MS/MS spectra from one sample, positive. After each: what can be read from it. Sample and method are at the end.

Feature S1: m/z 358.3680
> 74.927, 25
> 88.075, 52 C4H10NO+
> 102.091, 26 C5H12NO+
> 106.086, 37 C4H12NO2+
> 155.889, 25
> 169.992, 24
> 192.165, 26
> 233.175, 24
> 340.357, 45 C22H46NO+
> 358.368, 1000 C22H48NO2+ precursor
Interpretation: The ion is C22H48NO2+. Estimated probability 0.94. Eluted at 2.8 min. Collision energy 35.
Chance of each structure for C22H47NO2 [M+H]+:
Stearyldiethanolamine, CCCCCCCCCCCCCCCCCCN(CCO)CCO: 0.43
other: 0.57

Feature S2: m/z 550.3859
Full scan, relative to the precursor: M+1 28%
> 86.096, 132 C5H12N+
> 89.060, 63
> 104.107, 510 C5H14NO+
> 125.000, 80 C2H6O4P+
> 184.073, 1000 C5H15NO4P+
> 532.376, 97 C28H55NO6P+
> 550.386, 606 C28H57NO7P+ precursor
Interpretation: Level 3: LPC 20:1 | C28H56NO7P | [M+H]+. Eluted at 2.8 min. Collision energy 35.

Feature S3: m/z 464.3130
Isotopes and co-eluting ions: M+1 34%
> 70.065, 118 C4H8N+
> 71.085, 89 C5H11+
> 73.042, 87
> 89.060, 223
> 111.863, 94
> 131.092, 85
> 133.086, 249
> 149.023, 269 C8H5O3+
> 202.046, 110 C4H13NO6P+
> 292.299, 1000 C20H38N+
> 310.310, 487 C20H40NO+
> 321.925, 99
> 446.304, 324
> 464.313, 743 C23H47NO6P+ precursor
Interpretation: The ion is C23H47NO6P+. Class: Glycerophospholipids. Estimated probability 0.99. Eluted at 2.8 min. Collision energy 35.

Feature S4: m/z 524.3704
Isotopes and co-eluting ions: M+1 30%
> 86.096, 129 C5H12N+
> 104.107, 557 C5H14NO+
> 125.000, 65 C2H6O4P+
> 184.073, 1000 C5H15NO4P+
> 506.361, 128 C26H53NO6P+
> 524.371, 617 C26H55NO7P+ precursor
Interpretation: [M+H]+ of LPC 18:0, C26H54NO7P (rule-based lipid annotation). Eluted at 2.8 min. Collision energy 35.

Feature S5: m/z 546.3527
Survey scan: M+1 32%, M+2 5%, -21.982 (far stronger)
> 86.096, 113 C5H12N+
> 104.107, 720 C5H14NO+
> 146.982, 148 C2H5NaO4P+
> 341.306, 122
> 487.279, 1000 C23H45NaO7P+
> 546.353, 653 C26H54NNaO7P+ precursor
Interpretation: LPC 18:0, C26H54NO7P, [M+Na]+ (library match). Eluted at 2.8 min. Collision energy 35.

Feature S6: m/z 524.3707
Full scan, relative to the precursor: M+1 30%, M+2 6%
> 86.096, 131 C5H12N+
> 104.107, 592 C5H14NO+
> 125.000, 93 C2H6O4P+
> 184.073, 991 C5H15NO4P+
> 506.361, 161 C26H53NO6P+
> 524.371, 1000 C26H55NO7P+ precursor
Interpretation: Fragments are those of a lysophosphatidylcholine. Mass fits LPC 18:0, C26H54NO7P, as [M+H]+. Eluted at 2.9 min. Collision energy 35.

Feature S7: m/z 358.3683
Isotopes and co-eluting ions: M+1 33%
> 62.069, 12
> 70.065, 41
> 71.085, 17 C5H11+
> 76.095, 12
> 88.075, 85
> 102.091, 33
> 103.038, 17
> 106.086, 44
> 124.908, 12
> 340.358, 70 C22H46NO+
> 358.368, 1000 C22H48NO2+ precursor
Interpretation: The ion is C22H48NO2+. Estimated probability 1.00. Eluted at 2.9 min. Collision energy 35.

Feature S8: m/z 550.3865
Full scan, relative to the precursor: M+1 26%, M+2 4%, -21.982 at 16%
> 73.028, 45 C3H5O2+
> 85.101, 49 C6H13+
> 86.096, 192 C5H12N+
> 89.060, 190
> 104.107, 537 C5H14NO+
> 125.000, 78 C2H6O4P+
> 133.086, 78
> 177.112, 69
> 184.073, 1000 C5H15NO4P+
> 532.376, 121 C28H55NO6P+
> 550.387, 753 C28H57NO7P+ precursor
Interpretation: Fragments are those of a lysophosphatidylcholine. Mass fits LPC 20:1, C28H56NO7P, as [M+H]+. Eluted at 2.9 min. Collision energy 35.

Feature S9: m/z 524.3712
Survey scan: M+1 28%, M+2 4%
> 86.096, 134 C5H12N+
> 104.107, 554 C5H14NO+
> 125.000, 66 C2H6O4P+
> 184.073, 1000 C5H15NO4P+
> 506.359, 117 C26H53NO6P+
> 524.370, 564 C26H55NO7P+ precursor
Interpretation: [M+H]+ of LPC 18:0, C26H54NO7P (rule-based lipid annotation). Eluted at 2.9 min. Collision energy 35.

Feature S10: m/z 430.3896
> 311.294, 1000 C20H39O2+
> 430.389, 374 C25H52NO4+ precursor
Interpretation: The ion is C25H52NO4+. Class: Fatty Acyls. Estimated probability 0.93. Eluted at 2.9 min. Collision energy 35.
Chance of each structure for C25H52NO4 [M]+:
bis(2-hydroxyethyl)-methyl-(2-octadecanoyloxyethyl)azanium, CCCCCCCCCCCCCCCCCC(=O)OCC[N+](C)(CCO)CCO: 0.36
other: 0.64

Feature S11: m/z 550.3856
> 73.028, 132 C3H5O2+
> 86.096, 181 C5H12N+
> 87.044, 97 C4H7O2+
> 89.059, 682
> 90.063, 104
> 104.107, 516 C5H14NO+
> 124.999, 91 C2H6O4P+
> 133.086, 449
> 177.112, 138
> 184.073, 816 C5H15NO4P+
> 199.125, 102
> 458.945, 97
> 532.374, 140 C28H55NO6P+
> 550.385, 1000 C28H57NO7P+ precursor
Interpretation: [M+H]+ of LPC 20:1, C28H56NO7P. Estimated probability 0.93. Eluted at 2.9 min. Collision energy 35.

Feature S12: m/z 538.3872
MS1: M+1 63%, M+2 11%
> 86.096, 160 C5H12N+
> 89.060, 92
> 104.107, 562 C5H14NO+
> 125.000, 76 C2H6O4P+
> 133.085, 56
> 184.073, 1000 C5H15NO4P+
> 283.262, 175 C18H35O2+
> 492.591, 45
> 520.377, 149 C27H55NO6P+
> 538.386, 734 C27H57NO7P+ precursor
Interpretation: Fragments are those of a lysophosphatidylcholine. Mass fits LPC 19:0, C27H56NO7P, as [M+H]+. Eluted at 3.0 min. Collision energy 35.

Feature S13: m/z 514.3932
> 71.085, 158 C5H11+
> 75.997, 108
> 85.101, 154 C6H13+
> 87.044, 142 C4H7O2+
> 89.059, 1000 C4H9O2+
> 90.063, 150
> 97.101, 124 C7H13+
> 116.944, 109
> 133.086, 548 C6H13O3+
> 177.112, 265 C8H17O4+
> 209.256, 107
> 329.835, 119
> 489.521, 112
> 497.396, 135
Interpretation: Ion C25H56NO9+, likely [M+NH4]+ of C25H52O9; structure open. Class: Organooxygen compounds. Estimated probability 0.92. Eluted at 3.0 min. Collision energy 35.
Chance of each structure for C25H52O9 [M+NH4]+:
CCCCCCCCCOCCOCCOCCOCCOCCOCCOCCOCCO: 0.32
other: 0.68

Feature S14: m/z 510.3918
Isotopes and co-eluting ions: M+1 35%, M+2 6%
> 86.096, 161 C5H12N+
> 89.060, 58
> 104.107, 1000 C5H14NO+
> 125.000, 109 C2H6O4P+
> 184.073, 293 C5H15NO4P+
> 510.391, 753 C26H57NO6P+ precursor
Interpretation: [M+H]+ of LPC O-18:0, C26H56NO6P; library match, given at the level the spectrum supports. (ether lysophosphatidylcholine). Eluted at 3.1 min. Collision energy 35.

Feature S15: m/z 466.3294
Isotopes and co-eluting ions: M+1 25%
> 71.085, 71 C5H11+
> 83.085, 49 C6H11+
> 84.080, 85 C5H10N+
> 85.101, 45 C6H13+
> 89.059, 109
> 133.086, 122
> 155.010, 59 C3H8O5P+
> 239.148, 111
> 294.315, 1000 C20H40N+
> 312.326, 446 C20H42NO+
> 392.293, 64
> 421.353, 108
> 448.319, 228 C23H47NO5P+
> 466.329, 595 C23H49NO6P+ precursor
Interpretation: Ion C23H49NO6P+, likely [M+H]+ of C23H48NO6P; structure open. Class: Glycerophospholipids. Estimated probability 0.93. Eluted at 3.2 min. Collision energy 35.

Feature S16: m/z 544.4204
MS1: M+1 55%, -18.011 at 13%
> 83.085, 57 C6H11+
> 95.085, 45 C7H11+
> 97.101, 152 C7H13+
> 107.085, 47 C8H11+
> 109.101, 42 C8H13+
> 125.096, 209 C8H13O+
> 171.101, 79 C9H15O3+
> 189.112, 228 C9H17O4+
> 227.127, 691 C12H19O4+
> 245.138, 296 C12H21O5+
> 339.289, 322 C21H39O3+
> 509.383, 1000 C30H53O6+
Interpretation: The ion is C30H58NO7+. Class: Glycerolipids. Estimated probability 1.00. Eluted at 3.2 min. Collision energy 35.

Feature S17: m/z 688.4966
> 89.059, 937
> 97.101, 260 C7H13+
> 125.096, 328 C8H13O+
> 133.086, 772
> 171.101, 159 C9H15O3+
> 177.112, 341
> 189.112, 302 C9H17O4+
> 227.127, 1000 C12H19O4+
> 397.222, 793
> 415.233, 584 C21H35O8+
> 483.368, 930 C28H51O6+
> 503.306, 556 C25H45NO9+•
> 653.462, 711 C37H65O9+
> 671.493, 198 C37H69NO9+•
Interpretation: The ion is C37H70NO10+. Class: Glycerolipids. Estimated probability 0.99. Eluted at 3.4 min. Collision energy 35.

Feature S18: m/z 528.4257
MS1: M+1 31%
> 71.085, 63 C5H11+
> 81.070, 52 C6H9+
> 83.085, 63 C6H11+
> 87.044, 66 C4H7O2+
> 89.059, 288
> 95.085, 69 C7H11+
> 109.101, 322 C8H13+
> 133.086, 155
> 155.106, 67 C9H15O2+
> 173.117, 162 C9H17O3+
> 177.112, 58
> 229.143, 551 C12H21O4+
> 339.289, 595 C21H39O3+
> 493.389, 1000 C30H53O5+
Interpretation: Ion C30H58NO6+, likely [M+NH4]+ of C30H54O6; structure open. Class: Glycerolipids. Estimated probability 0.96. Eluted at 3.5 min. Collision energy 35.

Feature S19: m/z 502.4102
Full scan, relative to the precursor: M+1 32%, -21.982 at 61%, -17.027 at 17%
> 109.101, 409 C8H13+
> 118.925, 73
> 119.974, 78
> 155.107, 152 C9H15O2+
> 229.143, 456 C12H21O4+
> 239.238, 93
> 260.810, 76
> 284.331, 84 C19H42N+
> 313.273, 698 C19H37O3+
> 329.234, 82
> 418.699, 82
> 434.172, 80
> 467.373, 1000 C28H51O5+
Interpretation: Best ion formula, uncertain: C28H56NO6+. Eluted at 3.5 min. Collision energy 35.

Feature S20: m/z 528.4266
> 81.070, 72 C6H9+
> 83.085, 101 C6H11+
> 87.044, 60 C4H7O2+
> 89.060, 320
> 90.063, 51
> 95.086, 66 C7H11+
> 97.101, 52 C7H13+
> 109.101, 404 C8H13+
> 133.086, 192
> 173.117, 133 C9H17O3+
> 229.143, 555 C12H21O4+
> 265.254, 62
> 339.290, 652 C21H39O3+
> 493.389, 1000 C30H53O5+
Interpretation: Ion C30H58NO6+, likely [M+NH4]+ of C30H54O6; structure open. Class: Glycerolipids. Estimated probability 0.96. Eluted at 3.5 min. Collision energy 35.

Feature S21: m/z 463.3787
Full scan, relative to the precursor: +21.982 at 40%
> 69.070, 143 C5H9+
> 85.101, 222 C6H13+
> 89.059, 317
> 125.059, 133 C7H9O2+
> 127.075, 247 C7H11O2+
> 130.864, 149
> 137.060, 149 C8H9O2+
> 139.075, 1000 C8H11O2+
> 177.091, 165 C11H13O2+
> 319.298, 185 C22H39O+
> 382.369, 293
> 417.375, 305
> 445.367, 864 C29H49O3+
> 463.379, 887 C29H51O4+ precursor
Interpretation: Best ion formula, uncertain: C29H51O4+. Estimated probability 0.58. Eluted at 3.9 min. Collision energy 35.
Chance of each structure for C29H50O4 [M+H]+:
Alpha-Tocospiro A, CC(=O)C1(O)C(C)=C(C)C(=O)C12CCC(C)(CCCC(C)CCCC(C)CCCC(C)C)O2: 0.24
CC(=O)C12OC(C)(CCCC(C)CCCC(C)CCCC(C)C)CCC1(O)C(=O)C(C)=C2C: 0.07
CC1=C(C)C(=O)C2(C)OC(C)(CCCC(C)CCCC(C)CCCC(C)C)CCC2(O)C1=O: 0.05
CC1=C(C)C(=O)C2(CCC(C)(O)CCCC(C)CCCC(C)CCCC(C)C)OC2(C)C1=O: 0.05
CC1=C(C)C(=O)C2(CCC(C)(CCCC(C)CCCC(C)CCCC(C)C)O2)C(C)(O)C1=O: 0.05
other: 0.54

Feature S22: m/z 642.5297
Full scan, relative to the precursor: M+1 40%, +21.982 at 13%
> 85.101, 334 C6H13+
> 87.044, 273 C4H7O2+
> 89.060, 1000
> 95.085, 284 C7H11+
> 103.039, 240 C4H7O3+
> 133.086, 670
> 177.112, 402
> 241.216, 277 C15H29O2+
> 313.273, 304 C19H37O3+
> 467.374, 272 C28H51O5+
> 479.373, 875
> 507.401, 269
> 589.483, 239 C37H65O5+
> 642.521, 251
Interpretation: The ion is C37H72NO7+. Class: Fatty Acyls. Estimated probability 0.91. Eluted at 4.3 min. Collision energy 35.

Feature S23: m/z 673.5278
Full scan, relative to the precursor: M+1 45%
> 86.096, 106 C5H12N+
> 89.060, 114
> 121.013, 42
> 133.086, 118
> 184.073, 1000 C5H15NO4P+
> 185.077, 135
> 254.183, 51
> 277.217, 77
> 611.467, 159 C35H66NO5P+•
> 634.526, 42
Interpretation: Lipid: SM 32:2;O2 (C37H73N2O6P, [M+H]+). Eluted at 4.3 min. Collision energy 35.

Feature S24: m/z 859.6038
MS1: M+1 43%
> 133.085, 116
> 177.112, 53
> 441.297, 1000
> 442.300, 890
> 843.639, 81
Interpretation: The ion is C52H84NaO8+. Class: Benzene and substituted derivatives. Estimated probability 0.98. Eluted at 4.4 min. Collision energy 35.

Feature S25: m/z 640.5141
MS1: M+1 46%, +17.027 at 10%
> 81.070, 319 C6H9+
> 89.059, 267
> 93.070, 204 C7H9+
> 95.085, 276 C7H11+
> 109.101, 274 C8H13+
> 261.221, 251 C18H29O+
> 293.211, 542 C18H29O3+
> 311.258, 653 C19H35O3+
> 313.273, 321 C19H37O3+
> 335.257, 301 C21H35O3+
> 465.357, 1000 C28H49O5+
> 505.389, 390
> 571.471, 339
> 605.477, 544 C37H65O6+
Interpretation: Best ion formula, uncertain: C37H70NO7+. Estimated probability 0.88. Eluted at 4.5 min. Collision energy 35.

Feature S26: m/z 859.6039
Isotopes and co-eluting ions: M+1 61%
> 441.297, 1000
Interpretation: The ion is C52H84NaO8+. Class: Benzene and substituted derivatives. Estimated probability 0.97. Eluted at 4.5 min. Collision energy 35.

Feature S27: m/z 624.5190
> 85.101, 168 C6H13+
> 87.044, 167 C4H7O2+
> 89.060, 1000
> 117.091, 148 C6H13O2+
> 121.101, 136 C9H13+
> 133.086, 395
> 177.112, 266
> 261.222, 221
> 285.242, 143 C17H33O3+
> 311.258, 432 C19H35O3+
> 335.259, 398 C24H33N+•
> 515.572, 132
> 561.451, 375 C35H61O5+
> 571.473, 387 C37H63O4+
Interpretation: The ion is C37H70NO6+. Estimated probability 0.97. Eluted at 4.5 min. Collision energy 35.

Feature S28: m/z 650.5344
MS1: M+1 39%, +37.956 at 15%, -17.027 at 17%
> 81.070, 150 C6H9+
> 87.058, 83
> 95.085, 124 C7H11+
> 133.085, 83
> 179.143, 154 C12H19O+
> 184.073, 188 C9H12O4+•
> 277.215, 164 C18H29O2+
> 294.215, 138
> 311.258, 183 C19H35O3+
> 337.273, 100 C21H37O3+
> 351.253, 195 C21H35O4+
> 571.450, 83
> 587.466, 1000 C37H63O5+
> 615.497, 171 C39H67O5+
Interpretation: Ion C39H72NO6+, likely [M+NH4]+ of C39H68O6; structure open. Estimated probability 0.71. Eluted at 4.6 min. Collision energy 35.

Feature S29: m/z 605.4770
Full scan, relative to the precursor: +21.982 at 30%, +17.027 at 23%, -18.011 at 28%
> 75.951, 123
> 121.069, 117
> 179.143, 414 C12H19O+
> 275.830, 127
> 277.216, 455 C18H29O2+
> 311.258, 413 C19H35O3+
> 351.253, 157 C21H35O4+
> 393.996, 121
> 480.342, 124 C28H48O6+•
> 511.199, 132
> 587.467, 1000 C37H63O5+
Interpretation: The ion is C37H65O6+. Class: Glycerolipids. Estimated probability 0.97. Eluted at 4.6 min. Collision energy 35.

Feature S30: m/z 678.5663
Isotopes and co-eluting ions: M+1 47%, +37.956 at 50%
> 81.070, 133 C6H9+
> 89.060, 111
> 93.070, 101 C7H9+
> 95.085, 201 C7H11+
> 97.941, 106
> 114.994, 92
> 259.204, 117 C18H27O+
> 261.221, 281 C18H29O+
> 331.922, 93
> 335.258, 422 C21H35O3+
> 337.273, 746 C21H37O3+
> 597.487, 419 C39H65O4+
> 615.498, 1000 C39H67O5+
> 653.278, 103
Interpretation: Ion C41H76NO6+, likely [M+NH4]+ of C41H72O6; structure open. Class: Glycerolipids. Estimated probability 0.95. Eluted at 4.6 min. Collision energy 35.

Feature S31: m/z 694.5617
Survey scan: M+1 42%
> 81.070, 182 C6H9+
> 93.070, 131 C7H9+
> 105.069, 98 C8H9+
> 107.085, 133 C8H11+
> 109.101, 158 C8H13+
> 121.101, 106 C9H13+
> 133.101, 93 C10H13+
> 277.216, 199 C18H29O2+
> 293.211, 164 C18H29O3+
> 337.274, 271 C21H37O3+
> 339.289, 198 C21H39O3+
> 491.373, 1000 C30H51O5+
> 531.404, 425
> 631.493, 197 C39H67O6+
Interpretation: Formula C41H75NO7 ([M+H]+), rings plus double bonds: 5. No structure assigned. Eluted at 4.7 min. Collision energy 35.

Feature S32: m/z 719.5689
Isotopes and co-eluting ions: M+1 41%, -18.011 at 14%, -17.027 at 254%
> 86.097, 81 C5H12N+
> 125.000, 52 C2H6O4P+
> 184.074, 1000 C12H10NO+
> 719.571, 42 C39H80N2O7P+ precursor
Interpretation: Ion C39H80N2O7P+, likely [M+H]+ of C39H79N2O7P; structure open. Estimated probability 0.91. Eluted at 4.7 min. Collision energy 35.

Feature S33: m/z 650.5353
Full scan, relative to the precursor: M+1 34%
> 81.070, 365 C6H9+
> 93.070, 260 C7H9+
> 95.085, 375 C7H11+
> 107.085, 177 C8H11+
> 121.101, 196 C9H13+
> 179.143, 182 C12H19O+
> 261.221, 259 C18H29O+
> 277.216, 225 C18H29O2+
> 311.258, 194 C19H35O3+
> 335.257, 330 C21H35O3+
> 337.273, 509 C21H37O3+
> 587.466, 740 C37H63O5+
> 597.487, 633 C39H65O4+
> 615.497, 1000 C39H67O5+
Interpretation: Ion C39H72NO6+, likely [M+NH4]+ of C39H68O6; structure open. Class: Glycerolipids. Estimated probability 0.72. Eluted at 4.7 min. Collision energy 35.

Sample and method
Sample origin: Homo sapiens
Mass spectrometer: Obitrap ID-X Tribrid
Decomposition stage: Fresh
Time: 2-10 days (fresh, pre-placement)
Material: tibial bone
Method: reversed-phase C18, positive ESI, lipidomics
Clinical group: deceased body donor
Title: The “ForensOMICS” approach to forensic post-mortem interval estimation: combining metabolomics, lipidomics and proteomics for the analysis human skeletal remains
